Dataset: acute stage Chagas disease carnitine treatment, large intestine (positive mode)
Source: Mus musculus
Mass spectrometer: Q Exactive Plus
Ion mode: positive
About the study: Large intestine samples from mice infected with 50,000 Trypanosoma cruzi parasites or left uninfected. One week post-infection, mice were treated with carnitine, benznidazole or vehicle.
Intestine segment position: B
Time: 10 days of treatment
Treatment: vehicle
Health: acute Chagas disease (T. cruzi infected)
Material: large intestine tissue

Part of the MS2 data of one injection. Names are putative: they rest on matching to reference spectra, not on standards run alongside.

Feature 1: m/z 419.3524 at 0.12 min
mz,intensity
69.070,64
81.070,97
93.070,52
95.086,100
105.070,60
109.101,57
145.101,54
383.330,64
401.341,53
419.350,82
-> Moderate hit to cholestan-6-oxo-3,5-diol (LMST01010126), CC(C)CCCC(C)C1CCC2C3CC(=O)C4(O)CC(O)CCC4(C)C3CCC12C; C27H46O3 as [M+H]+. The formula is firmer than the structure. (Steroids and steroid derivatives).
Assigned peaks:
  m/z 69.070 C5H9+
  m/z 81.070 C6H9+
  m/z 93.070 C7H9+
  m/z 95.086 C7H11+
  m/z 105.070 C8H9+
  m/z 109.101 C8H13+
  m/z 145.101 C11H13+
  m/z 383.330 C27H43O+ loss of 2 H2O
  m/z 401.341 C27H45O2+ loss of H2O
  m/z 419.350 C27H47O3+ (precursor)

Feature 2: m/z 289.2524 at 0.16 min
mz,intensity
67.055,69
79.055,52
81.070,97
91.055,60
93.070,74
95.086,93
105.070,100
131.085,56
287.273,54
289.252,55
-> The ion is C20H33O+.
Assigned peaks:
  m/z 67.055 C5H7+
  m/z 79.055 C6H7+
  m/z 81.070 C6H9+
  m/z 91.055 C7H7+
  m/z 93.070 C7H9+
  m/z 95.086 C7H11+
  m/z 105.070 C8H9+
  m/z 131.085 C10H11+
  m/z 289.252 C20H33O+ (precursor)

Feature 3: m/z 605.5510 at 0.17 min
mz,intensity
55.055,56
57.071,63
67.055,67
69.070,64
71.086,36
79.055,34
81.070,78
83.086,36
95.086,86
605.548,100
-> Likely formula C39H74O5 ([M+H-H2O]+, ion C39H73O4+). Class: Glycerolipids.
Assigned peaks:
  m/z 55.055 C4H7+
  m/z 57.071 C4H9+
  m/z 67.055 C5H7+
  m/z 69.070 C5H9+
  m/z 71.086 C5H11+
  m/z 79.055 C6H7+
  m/z 81.070 C6H9+
  m/z 83.086 C6H11+
  m/z 95.086 C7H11+
  m/z 605.548 C39H73O4+ (precursor)

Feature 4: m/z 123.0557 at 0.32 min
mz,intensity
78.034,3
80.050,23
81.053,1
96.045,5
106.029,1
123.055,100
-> The ion is C6H7N2O+. Class: Pyridines and derivatives.
Assigned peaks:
  m/z 78.034 C5H4N+ loss of CH3NO
  m/z 80.050 C5H6N+ loss of HNCO
  m/z 96.045 C5H6NO+ loss of HCN
  m/z 106.029 C6H4NO+ loss of NH3
  m/z 123.055 C6H7N2O+ (precursor)

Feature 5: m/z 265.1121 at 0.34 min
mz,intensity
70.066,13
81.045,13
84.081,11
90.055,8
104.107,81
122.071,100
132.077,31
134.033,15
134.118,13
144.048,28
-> The ion is C12H17N4OS+. Class: Diazines.
Assigned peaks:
  m/z 70.066 C4H8N+
  m/z 81.045 C4H5N2+
  m/z 84.081 C5H10N+
  m/z 122.071 C6H8N3+
  m/z 144.048 C6H10NOS+

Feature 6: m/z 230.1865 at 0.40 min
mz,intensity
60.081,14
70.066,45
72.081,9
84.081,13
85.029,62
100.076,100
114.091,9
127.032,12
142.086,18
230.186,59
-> Tentative composition C11H24N3O2+.
Assigned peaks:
  m/z 60.081 C3H10N+
  m/z 70.066 C4H8N+
  m/z 72.081 C4H10N+
  m/z 84.081 C5H10N+
  m/z 85.029 C4H5O2+
  m/z 100.076 C5H10NO+
  m/z 114.091 C6H12NO+
  m/z 142.086 C7H12NO2+ loss of C4H12N2
  m/z 230.186 C11H24N3O2+ (precursor)
Ranked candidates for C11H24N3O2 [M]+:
  0.14 CC(=O)NCCCCNC(=O)C[N+](C)(C)C (in silico)
  0.86 something else

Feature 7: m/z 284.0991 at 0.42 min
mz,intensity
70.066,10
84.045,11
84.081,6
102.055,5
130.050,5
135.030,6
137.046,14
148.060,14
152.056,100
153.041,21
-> Likely formula C10H13N5O5 ([M+H]+, ion C10H14N5O5+). Class: Purine nucleosides.
Assigned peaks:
  m/z 70.066 C4H8N+
  m/z 84.045 C4H6NO+
  m/z 84.081 C5H10N+
  m/z 102.055 C4H8NO2+
  m/z 130.050 C5H8NO3+
  m/z 135.030 C5H3N4O+
  m/z 148.060 C5H10NO4+
  m/z 152.056 C5H6N5O+
  m/z 153.041 C5H5N4O2+
Ranked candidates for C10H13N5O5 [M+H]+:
  0.12 Guanosine, Nc1nc2c(ncn2C2OC(CO)C(O)C2O)c(=O)[nH]1
  0.05 O=c1[nH]c(NC2OCC(O)C(O)C2O)nc2nc[nH]c12
  0.03 Crotonoside, Nc1nc(O)nc2c1ncn2C1OC(CO)C(O)C1O
  0.80 something else

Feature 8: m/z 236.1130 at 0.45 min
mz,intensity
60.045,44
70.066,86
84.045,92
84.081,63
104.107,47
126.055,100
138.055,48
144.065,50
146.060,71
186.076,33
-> The ion is C9H18NO6+. Class: Organooxygen compounds.
Assigned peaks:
  m/z 60.045 C2H6NO+
  m/z 70.066 C4H8N+
  m/z 84.045 C4H6NO+
  m/z 84.081 C5H10N+
  m/z 104.107 C5H14NO+
  m/z 126.055 C6H8NO2+
  m/z 138.055 C7H8NO2+ loss of C2H10O4
  m/z 144.065 C6H10NO3+ loss of C3H8O3
  m/z 146.060 C9H8NO+ loss of H10O5
  m/z 186.076 C8H12NO4+ loss of CH6O2

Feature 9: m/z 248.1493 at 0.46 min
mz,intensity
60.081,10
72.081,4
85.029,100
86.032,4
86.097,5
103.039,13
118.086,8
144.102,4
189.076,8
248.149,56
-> CAR 4:0;O, C11H21NO5, [M+H]+ (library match). Only the carbons, unsaturation and extra oxygens of the chain are known. Belongs to acylcarnitine.
Assigned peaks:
  m/z 60.081 C3H10N+
  m/z 85.029 C4H5O2+
  m/z 103.039 C4H7O3+
  m/z 144.102 C7H14NO2+
  m/z 189.076 C8H13O5+ loss of C3H9N
  m/z 248.149 C11H22NO5+ (precursor)

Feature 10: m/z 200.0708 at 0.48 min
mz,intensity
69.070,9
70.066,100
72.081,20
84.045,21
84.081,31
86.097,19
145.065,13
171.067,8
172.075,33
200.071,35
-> Level 4: C12H10NO2+.
Assigned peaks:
  m/z 84.045 C4H6NO+
  m/z 145.065 C10H9O+ loss of C2HNO
  m/z 172.075 C11H10NO+ loss of CO
  m/z 200.071 C12H10NO2+ (precursor)

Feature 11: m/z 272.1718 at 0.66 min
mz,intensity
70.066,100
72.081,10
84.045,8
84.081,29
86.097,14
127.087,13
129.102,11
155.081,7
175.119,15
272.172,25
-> Likely formula C11H21N5O3 ([M+H]+, ion C11H22N5O3+). Class: Carboxylic acids and derivatives.
Assigned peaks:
  m/z 70.066 C4H8N+
  m/z 72.081 C4H10N+
  m/z 84.045 C4H6NO+
  m/z 84.081 C5H10N+
  m/z 86.097 C5H12N+
  m/z 127.087 C6H11N2O+
  m/z 129.102 C6H13N2O+
  m/z 155.081 C7H11N2O2+
  m/z 175.119 C6H15N4O2+ loss of C5H7NO
  m/z 272.172 C11H22N5O3+ (precursor)

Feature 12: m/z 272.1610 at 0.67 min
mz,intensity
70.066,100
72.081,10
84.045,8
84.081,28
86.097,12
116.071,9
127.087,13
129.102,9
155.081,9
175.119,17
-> Likely formula C12H21N3O4 ([M+H]+, ion C12H22N3O4+). Class: Polypeptides.
Assigned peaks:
  m/z 70.066 C4H8N+
  m/z 72.081 C4H10N+
  m/z 84.045 C4H6NO+
  m/z 84.081 C5H10N+
  m/z 86.097 C5H12N+
  m/z 116.071 C5H10NO2+
  m/z 127.087 C6H11N2O+
  m/z 129.102 C6H13N2O+
  m/z 155.081 C7H11N2O2+

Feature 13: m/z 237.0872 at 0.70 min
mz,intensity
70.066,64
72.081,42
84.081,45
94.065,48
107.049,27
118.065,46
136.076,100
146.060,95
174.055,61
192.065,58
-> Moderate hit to Formylkynurenine, NC(CC(=O)c1ccccc1NC=O)C(=O)O; C11H12N2O4 as [M+H]+. The formula is firmer than the structure.
Assigned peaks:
  m/z 70.066 C4H8N+
  m/z 84.081 C5H10N+
  m/z 94.065 C6H8N+
  m/z 118.065 C8H8N+
  m/z 136.076 C8H10NO+
  m/z 146.060 C9H8NO+ loss of C2H5NO3
  m/z 174.055 C10H8NO2+ loss of CH5NO2
  m/z 192.065 C10H10NO3+ loss of CH3NO

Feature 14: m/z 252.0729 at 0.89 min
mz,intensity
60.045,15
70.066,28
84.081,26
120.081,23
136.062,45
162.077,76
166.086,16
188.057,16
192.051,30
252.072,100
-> The ion is C9H10N5O4+. Class: Carboxylic acids and derivatives.
Assigned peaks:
  m/z 60.045 C2H6NO+
  m/z 136.062 C5H6N5+
  m/z 162.077 C7H8N5+ loss of C2H2O4
  m/z 166.086 C7H10N4O+•
  m/z 188.057 C8H6N5O+ loss of CH2O2 + H2O
  m/z 192.051 C7H6N5O2+ loss of C2H4O2
  m/z 252.072 C9H10N5O4+ (precursor)

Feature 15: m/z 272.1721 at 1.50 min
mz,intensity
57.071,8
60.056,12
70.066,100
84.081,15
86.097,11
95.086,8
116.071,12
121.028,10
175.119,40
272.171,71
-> Likely formula C11H21N5O3 ([M+H]+, ion C11H22N5O3+). Class: Carboxylic acids and derivatives.
Assigned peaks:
  m/z 57.071 C4H9+
  m/z 70.066 C4H8N+
  m/z 84.081 C5H10N+
  m/z 86.097 C5H12N+
  m/z 95.086 C7H11+
  m/z 116.071 C5H10NO2+
  m/z 121.028 C7H5O2+
  m/z 175.119 C6H15N4O2+ loss of C5H7NO
  m/z 272.171 C11H22N5O3+ (precursor)

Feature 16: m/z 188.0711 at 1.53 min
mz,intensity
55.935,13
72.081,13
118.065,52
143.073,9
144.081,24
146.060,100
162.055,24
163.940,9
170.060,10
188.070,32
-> The ion is C11H10NO2+.
Assigned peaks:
  m/z 118.065 C8H8N+ loss of C3H2O2
  m/z 144.081 C10H10N+ loss of CO2
  m/z 146.060 C9H8NO+ loss of C2H2O
  m/z 162.055 C9H8NO2+ loss of C2H2
  m/z 170.060 C11H8NO+ loss of H2O
  m/z 188.070 C11H10NO2+ (precursor)

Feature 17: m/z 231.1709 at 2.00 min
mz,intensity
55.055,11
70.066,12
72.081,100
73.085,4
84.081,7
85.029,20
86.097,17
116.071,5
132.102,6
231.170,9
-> Tentative composition C11H23N2O3+. Class: Carboxylic acids and derivatives.
Assigned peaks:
  m/z 55.055 C4H7+
  m/z 70.066 C4H8N+
  m/z 72.081 C4H10N+
  m/z 84.081 C5H10N+
  m/z 85.029 C4H5O2+
  m/z 86.097 C5H12N+
  m/z 116.071 C5H10NO2+
  m/z 132.102 C6H14NO2+ loss of C5H9NO
  m/z 231.170 C11H23N2O3+ (precursor)

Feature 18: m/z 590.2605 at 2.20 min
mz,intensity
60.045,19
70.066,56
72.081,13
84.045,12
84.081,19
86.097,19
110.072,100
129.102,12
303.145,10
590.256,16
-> Likely formula C26H35N7O9 ([M+H]+, ion C26H36N7O9+). Class: Polypeptides.
Assigned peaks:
  m/z 60.045 C2H6NO+
  m/z 70.066 C4H8N+
  m/z 72.081 C4H10N+
  m/z 84.045 C4H6NO+
  m/z 84.081 C5H10N+
  m/z 86.097 C5H12N+
  m/z 110.072 C5H8N3+
  m/z 129.102 C6H13N2O+
  m/z 590.256 C26H36N7O9+ (precursor)
Ranked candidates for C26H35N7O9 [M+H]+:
  0.04 CC(NC(=O)C(NC(=O)C(N)CC(=O)O)C(C)O)C(=O)NC(Cc1cnc[nH]1)C(=O)NC(Cc1ccccc1)C(=O)O (in silico)
  0.03 CC(NC(=O)C(CCC(=O)O)NC(=O)C(N)CO)C(=O)NC(Cc1cnc[nH]1)C(=O)NC(Cc1ccccc1)C(=O)O (in silico)
  0.03 CC(NC(=O)C(CO)NC(=O)C(N)CCC(=O)O)C(=O)NC(Cc1cnc[nH]1)C(=O)NC(Cc1ccccc1)C(=O)O (in silico)
  0.90 something else

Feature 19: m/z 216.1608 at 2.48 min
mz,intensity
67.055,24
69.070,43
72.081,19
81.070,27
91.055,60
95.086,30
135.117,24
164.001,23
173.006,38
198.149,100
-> The ion is C11H22NO3+.
Assigned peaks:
  m/z 67.055 C5H7+
  m/z 69.070 C5H9+
  m/z 72.081 C4H10N+
  m/z 81.070 C6H9+
  m/z 91.055 C7H7+
  m/z 95.086 C7H11+
  m/z 135.117 C10H15+ loss of CH7NO3
  m/z 198.149 C11H20NO2+ loss of H2O

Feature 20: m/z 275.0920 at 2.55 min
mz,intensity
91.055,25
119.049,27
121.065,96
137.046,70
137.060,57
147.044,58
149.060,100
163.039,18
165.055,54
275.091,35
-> Likely formula C15H14O5 ([M+H]+, ion C15H15O5+).
Assigned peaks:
  m/z 91.055 C7H7+
  m/z 119.049 C8H7O+
  m/z 121.065 C8H9O+
  m/z 137.060 C8H9O2+
  m/z 147.044 C9H7O2+
  m/z 149.060 C9H9O2+
  m/z 163.039 C9H7O3+
  m/z 165.055 C9H9O3+
  m/z 275.091 C15H15O5+ (precursor)
Ranked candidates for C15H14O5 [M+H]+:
  0.18 3'-Hydroxy-O-desmethylangolensin, CC(C(=O)c1ccc(O)c(O)c1O)c1ccc(O)cc1
  0.17 5'-Hydroxy-O-desmethylangolensin, CC(C(=O)c1cc(O)c(O)cc1O)c1ccc(O)cc1
  0.05 6'-Hydroxy-O-desmethylangolensin, CC(C(=O)c1c(O)cc(O)cc1O)c1ccc(O)cc1
  0.04 2,5-dihydroxy-4-[1-(4-hydroxyphenyl)ethyl]benzoic acid, CC(c1ccc(O)cc1)c1cc(O)c(C(=O)O)cc1O
  0.56 something else

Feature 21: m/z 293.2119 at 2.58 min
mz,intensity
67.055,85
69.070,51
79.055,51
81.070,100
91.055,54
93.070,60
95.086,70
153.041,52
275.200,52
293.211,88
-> The ion is best explained as C18H29O3+.
Assigned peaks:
  m/z 67.055 C5H7+
  m/z 69.070 C5H9+
  m/z 79.055 C6H7+
  m/z 81.070 C6H9+
  m/z 91.055 C7H7+
  m/z 93.070 C7H9+
  m/z 95.086 C7H11+
  m/z 275.200 C18H27O2+ loss of H2O
  m/z 293.211 C18H29O3+ (precursor)

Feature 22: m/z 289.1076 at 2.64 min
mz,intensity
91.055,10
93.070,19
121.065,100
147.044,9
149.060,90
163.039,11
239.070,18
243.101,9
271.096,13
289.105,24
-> Likely formula C16H16O5 ([M+H]+, ion C16H17O5+).
Assigned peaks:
  m/z 91.055 C7H7+
  m/z 93.070 C7H9+
  m/z 121.065 C8H9O+
  m/z 147.044 C9H7O2+
  m/z 149.060 C9H9O2+
  m/z 163.039 C9H7O3+
  m/z 239.070 C15H11O3+ loss of CH6O2
  m/z 243.101 C15H15O3+ loss of CH2O2
  m/z 271.096 C16H15O4+ loss of H2O
  m/z 289.105 C16H17O5+ (precursor)

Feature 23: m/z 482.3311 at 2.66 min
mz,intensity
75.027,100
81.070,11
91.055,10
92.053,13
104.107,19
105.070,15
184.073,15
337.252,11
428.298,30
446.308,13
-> Likely formula C27H47NO4S ([M+H]+, ion C27H48NO4S+).
Assigned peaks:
  m/z 75.027 C3H7S+
  m/z 81.070 C6H9+
  m/z 91.055 C7H7+
  m/z 92.053 C3H10NS+
  m/z 104.107 C5H14NO+
  m/z 105.070 C8H9+
  m/z 184.073 C9H12O4+•
  m/z 337.252 C24H33O+
  m/z 428.298 C27H42NOS+ loss of 3 H2O
  m/z 446.308 C27H44NO2S+ loss of 2 H2O
Ranked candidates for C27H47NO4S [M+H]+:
  0.45 CSCCNC(=O)CCC(C)C1CCC2C3C(O)CC4CC(O)CCC4(C)C3CC(O)C12C
  0.14 CSCCNC(=O)CCC(C)C1CCC2C3C(O)C(O)C4CC(O)CCC4(C)C3CCC12C
  0.03 CSCCNC(=O)CCC(C)C1C(O)CC2C3C(O)CC4CC(O)CCC4(C)C3CCC21C (in silico)
  0.38 something else

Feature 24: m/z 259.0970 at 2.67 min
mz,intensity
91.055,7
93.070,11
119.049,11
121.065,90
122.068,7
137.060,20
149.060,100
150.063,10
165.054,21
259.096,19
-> The ion is C15H15O4+. Class: Stilbenes.
Assigned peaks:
  m/z 91.055 C7H7+
  m/z 93.070 C7H9+
  m/z 119.049 C8H7O+
  m/z 121.065 C8H9O+
  m/z 137.060 C8H9O2+
  m/z 149.060 C9H9O2+
  m/z 165.054 C9H9O3+ loss of C6H6O
  m/z 259.096 C15H15O4+ (precursor)

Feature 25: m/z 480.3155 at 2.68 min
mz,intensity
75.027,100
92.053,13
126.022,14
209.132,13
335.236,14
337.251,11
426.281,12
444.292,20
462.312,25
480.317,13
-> Level 3: related to the [M+H]+ ion of a known compound, CSCCNC1CCC2(C)C(C1)CC(O)C1C2CC(O)C2(C)C(C(C)CCC(=O)O)CCC12, with -H2 (-2.0157 Da). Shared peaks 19, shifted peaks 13. Likely C27H45NO4S, observed as [M+H]+. Treat the relationship as a lead only.
Assigned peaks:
  m/z 75.027 C3H7S+
  m/z 92.053 C3H10NS+
  m/z 209.132 C16H17+
  m/z 335.236 C24H31O+
  m/z 444.292 C27H42NO2S+ loss of 2 H2O
  m/z 480.317 C27H46NO4S+ (precursor)

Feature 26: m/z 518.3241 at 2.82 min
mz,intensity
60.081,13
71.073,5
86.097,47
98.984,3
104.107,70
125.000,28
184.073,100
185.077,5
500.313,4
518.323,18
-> The ion is C24H50NNaO7P+. Class: Glycerophospholipids. This ion alone may not settle the call.
Assigned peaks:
  m/z 60.081 C3H10N+
  m/z 86.097 C5H12N+
  m/z 104.107 C5H14NO+
  m/z 518.323 C24H50NNaO7P+ (precursor)

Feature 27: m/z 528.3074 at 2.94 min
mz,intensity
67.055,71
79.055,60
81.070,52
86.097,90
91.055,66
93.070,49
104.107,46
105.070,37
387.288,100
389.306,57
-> The ion is C27H47NO7P+.
Assigned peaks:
  m/z 67.055 C5H7+
  m/z 79.055 C6H7+
  m/z 81.070 C6H9+
  m/z 86.097 C5H12N+
  m/z 91.055 C7H7+
  m/z 93.070 C7H9+
  m/z 104.107 C5H14NO+
  m/z 105.070 C8H9+
  m/z 387.288 C25H39O3+
  m/z 389.306 C25H41O3+

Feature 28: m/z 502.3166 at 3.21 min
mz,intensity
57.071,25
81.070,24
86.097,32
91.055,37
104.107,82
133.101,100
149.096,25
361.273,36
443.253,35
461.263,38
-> The ion is C29H44NO6+.
Assigned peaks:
  m/z 57.071 C4H9+
  m/z 81.070 C6H9+
  m/z 91.055 C7H7+
  m/z 133.101 C10H13+
  m/z 149.096 C10H13O+
  m/z 361.273 C23H37O3+

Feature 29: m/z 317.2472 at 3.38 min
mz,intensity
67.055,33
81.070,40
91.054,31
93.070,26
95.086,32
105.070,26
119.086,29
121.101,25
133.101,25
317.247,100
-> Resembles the [M+H-H2O]+ spectrum of FA 20:4;O (m/z 303.2319); the precursor differs by +CH2. 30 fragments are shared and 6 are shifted. That gives C21H33O2+. Reads as one more CH2 (methylated form or homolog). The scaffold is a hypothesis.
Assigned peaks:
  m/z 67.055 C5H7+
  m/z 81.070 C6H9+
  m/z 91.054 C7H7+
  m/z 93.070 C7H9+
  m/z 95.086 C7H11+
  m/z 105.070 C8H9+
  m/z 119.086 C9H11+
  m/z 121.101 C9H13+
  m/z 133.101 C10H13+
  m/z 317.247 C21H33O2+ (precursor)

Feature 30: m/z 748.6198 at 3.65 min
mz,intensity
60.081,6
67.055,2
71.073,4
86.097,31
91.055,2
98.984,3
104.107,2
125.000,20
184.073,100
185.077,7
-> Lipid: PC O-34:0 (C42H86NO7P, [M+H]+).
Assigned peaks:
  m/z 60.081 C3H10N+
  m/z 86.097 C5H12N+
  m/z 125.000 C2H6O4P+
  m/z 184.073 C5H15NO4P+

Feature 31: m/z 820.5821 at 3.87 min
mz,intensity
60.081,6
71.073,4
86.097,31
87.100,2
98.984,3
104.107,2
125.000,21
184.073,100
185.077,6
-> The ion is C47H83NO8P+. Class: Glycerophospholipids.
Assigned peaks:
  m/z 60.081 C3H10N+
  m/z 86.097 C5H12N+
  m/z 125.000 C2H6O4P+
  m/z 184.073 C5H15NO4P+

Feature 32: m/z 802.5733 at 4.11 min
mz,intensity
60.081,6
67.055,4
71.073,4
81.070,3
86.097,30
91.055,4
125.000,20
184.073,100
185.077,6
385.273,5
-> Formula only (level 4): ion C47H81NO7P+; adduct uncertain.
Assigned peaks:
  m/z 60.081 C3H10N+
  m/z 86.097 C5H12N+
  m/z 125.000 C2H6O4P+
  m/z 184.073 C5H15NO4P+

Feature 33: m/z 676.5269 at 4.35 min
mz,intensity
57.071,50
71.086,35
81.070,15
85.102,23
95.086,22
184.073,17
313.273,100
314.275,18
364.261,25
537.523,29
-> Likely formula C37H74NO7P ([M+H]+, ion C37H75NO7P+). Class: Glycerophospholipids.
Assigned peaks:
  m/z 57.071 C4H9+
  m/z 71.086 C5H11+
  m/z 81.070 C6H9+
  m/z 85.102 C6H13+
  m/z 95.086 C7H11+
  m/z 184.073 C5H15NO4P+
  m/z 313.273 C19H37O3+
  m/z 364.261 C18H39NO4P+
  m/z 537.523 C35H69O3+

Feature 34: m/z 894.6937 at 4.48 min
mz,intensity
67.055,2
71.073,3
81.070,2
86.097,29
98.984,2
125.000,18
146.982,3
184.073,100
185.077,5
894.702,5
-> Likely formula C52H96NO8P ([M+H]+, ion C52H97NO8P+).
Assigned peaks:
  m/z 86.097 C5H12N+
  m/z 125.000 C2H6O4P+
  m/z 184.073 C5H15NO4P+
  m/z 894.702 C52H97NO8P+ (precursor)

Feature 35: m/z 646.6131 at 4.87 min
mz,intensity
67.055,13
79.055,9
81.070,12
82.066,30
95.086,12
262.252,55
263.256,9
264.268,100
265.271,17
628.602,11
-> Level 3: Cer 42:3;O2 | C42H79NO3 | [M+H]+. Only the total of carbons and double bonds is known.
Assigned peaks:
  m/z 67.055 C5H7+
  m/z 79.055 C6H7+
  m/z 81.070 C6H9+
  m/z 82.066 C5H8N+
  m/z 95.086 C7H11+
  m/z 262.252 C18H32N+
  m/z 264.268 C18H34N+
  m/z 628.602 C42H78NO2+ loss of H2O

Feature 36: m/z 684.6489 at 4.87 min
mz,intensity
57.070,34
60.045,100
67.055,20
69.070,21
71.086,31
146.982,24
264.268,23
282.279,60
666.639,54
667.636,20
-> Likely formula C42H85NO5 ([M+H]+, ion C42H86NO5+).
Assigned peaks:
  m/z 57.070 C4H9+
  m/z 60.045 C2H6NO+
  m/z 67.055 C5H7+
  m/z 69.070 C5H9+
  m/z 71.086 C5H11+
  m/z 264.268 C18H34N+
  m/z 282.279 C18H36NO+
  m/z 666.639 C42H84NO4+ loss of H2O
